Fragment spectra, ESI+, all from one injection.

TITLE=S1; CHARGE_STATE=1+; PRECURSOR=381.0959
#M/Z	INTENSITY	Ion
277.0855	17	C18H13O3+
279.1011	10	C18H15O3+
291.0648	11	C18H11O4+ (loss of C3H6O3)
293.0804	20	C18H13O4+ (loss of C3H4O3)
294.0847	10
305.0804	61	C19H13O4+ (loss of C2H4O3)
306.0851	10
307.0954	16
309.1117	12	C19H17O4+ (loss of C2O3)
319.0599	17	C19H11O5+ (loss of C2H6O2)
320.0663	6
321.0750	13	C19H13O5+ (loss of C2H4O2)
322.0800	7
323.0911	12	C19H15O5+ (loss of C2H2O2)
333.0755	100	C20H13O5+ (loss of CH4O2)
334.0790	11
335.0906	21	C20H15O5+ (loss of CH2O2)
337.1064	34	C20H17O5+ (loss of CO2)
351.0861	54	C20H15O6+ (loss of CH2O)
352.0893	8
363.0859	55	C21H15O6+ (loss of H2O)
381.0951	38	C21H17O7+ (precursor)
-> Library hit: Diphyllin; C21H16O7; [M+H]+; COc1cc2c(O)c3c(c(-c4ccc5c(c4)OCO5)c2cc1OC)C(=O)OC3. (Lignans, neolignans and related compounds > Arylnaphthalene lignans). Retention time: 185 s.

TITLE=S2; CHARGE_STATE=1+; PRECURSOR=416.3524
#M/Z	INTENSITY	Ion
70.0656	4	C4H8N+
107.0856	1	C8H11+
109.1009	1
114.0914	7	C6H12NO+
121.1009	1
124.1122	3	C8H14N+
126.1273	5	C8H16N+
133.1010	1
135.1174	2	C10H15+
147.1168	4	C11H15+
159.1160	2
161.1323	14	C12H17+
167.0698	1
173.1320	1
181.0486	1
255.2105	14	C19H27+
256.2130	1
273.2206	18	C19H29O+
274.2251	1
398.3416	22	C27H44NO+ (loss of H2O)
399.3463	4
416.3519	100	C27H46NO2+ (precursor)
-> [M+H]+ of Tomatidine (C27H45NO2); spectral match. CC1CCC2(NC1)OC1CC3C4CCC5CC(O)CCC5(C)C4CCC3(C)C1C2C. Belongs to Lipids and lipid-like molecules / Steroids and steroid derivatives. Retention time: 235 s.

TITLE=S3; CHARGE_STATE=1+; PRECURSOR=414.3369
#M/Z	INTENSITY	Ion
70.0657	5	C4H8N+
81.0703	1
93.0702	1
95.0858	1
96.0810	1
107.0859	1
114.0915	6	C6H12NO+
123.0805	1
124.1122	3	C8H14N+
126.1278	6	C8H16N+
149.1325	1
159.1165	1	C12H15+
161.0960	1
161.1324	15
162.1361	1
213.1631	1
253.1949	3	C19H25+
271.2054	23	C19H27O+
272.2086	2
396.3259	24	C27H42NO+ (loss of H2O)
397.3304	3
414.3365	100	C27H44NO2+ (precursor)
-> Level 3: C27H43NO2 | [M+H]+ | Solasodine or isomer | CC1CCC2(NC1)OC1CC3C4CC=C5CC(O)CCC5(C)C4CCC3(C)C1C2C. Compound class: Lipids and lipid-like molecules > Steroids and steroid derivatives. Retention time: 258 s.

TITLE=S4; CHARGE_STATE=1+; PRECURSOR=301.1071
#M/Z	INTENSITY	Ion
121.0650	5
173.1326	5
195.0803	6	C14H11O+
213.0909	13	C14H13O2+ (loss of C3H4O3)
226.0623	19	C14H10O3+•
227.0674	3
237.0539	5
241.0856	78	C15H13O3+ (loss of C2H4O2)
242.0899	8
243.0648	9	C14H11O4+ (loss of C3H6O)
254.0567	7
255.0653	7	C15H11O4+ (loss of C2H6O)
269.0805	65	C16H13O4+ (loss of CH4O)
270.0862	15
271.0598	61	C15H11O5+ (loss of C2H6)
271.0899	3
272.0644	5
273.1117	8	C16H17O4+ (loss of CO)
283.0958	5
286.0833	100	C16H14O5+•
287.0880	10
301.1068	72	C17H17O5+ (precursor)
-> [M+H]+ of C17H16O5. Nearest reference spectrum 3,4,6-trimethoxyphenanthrene-2,7-diol, COc1cc2c(ccc3cc(O)c(OC)c(OC)c32)cc1O; the fit is partial, so an isomer is as likely. (Phenanthrenes and derivatives). Retention time: 278 s.

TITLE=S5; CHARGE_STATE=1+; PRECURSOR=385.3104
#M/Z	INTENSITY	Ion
63.9249	18
81.0704	25	C6H9+
93.0702	22	C7H9+
95.0859	68	C7H11+
107.0858	46	C8H11+
109.1013	55	C8H13+
119.0856	29	C9H11+
121.1013	74
123.1169	21	C9H15+
133.1011	26
135.1168	100	C10H15+
147.1168	26	C11H15+
149.1324	25	C11H17+
161.1323	26	C12H17+
163.1481	19	C12H19+
175.1480	21	C13H19+
177.1274	15	C12H17O+
189.1637	23	C14H21+
191.1793	41	C14H23+
195.1382	16	C12H19O2+
203.1793	29	C15H23+
217.1949	27
-> Obeticholic acid, C26H44O4, [M+H-2H2O]+, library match (level 2). SMILES CCC1C(O)C2C3CCC(C(C)CCC(=O)O)C3(C)CCC2C2(C)CCC(O)CC12. (Lipids and lipid-like molecules > Steroids and steroid derivatives). Retention time: 389 s.

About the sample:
Sample origin: Euphorbiaceae
Mass spectrometer: Q-Exactive Plus
Preparation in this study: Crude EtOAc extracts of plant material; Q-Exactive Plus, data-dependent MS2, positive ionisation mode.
Material: plant crude extract
Method: Q-Exactive Plus, ddMS2, positive mode
Extract: ethyl acetate
Setting: New Caledonia
Data set: New Caledonian Euphorbiaceae part1
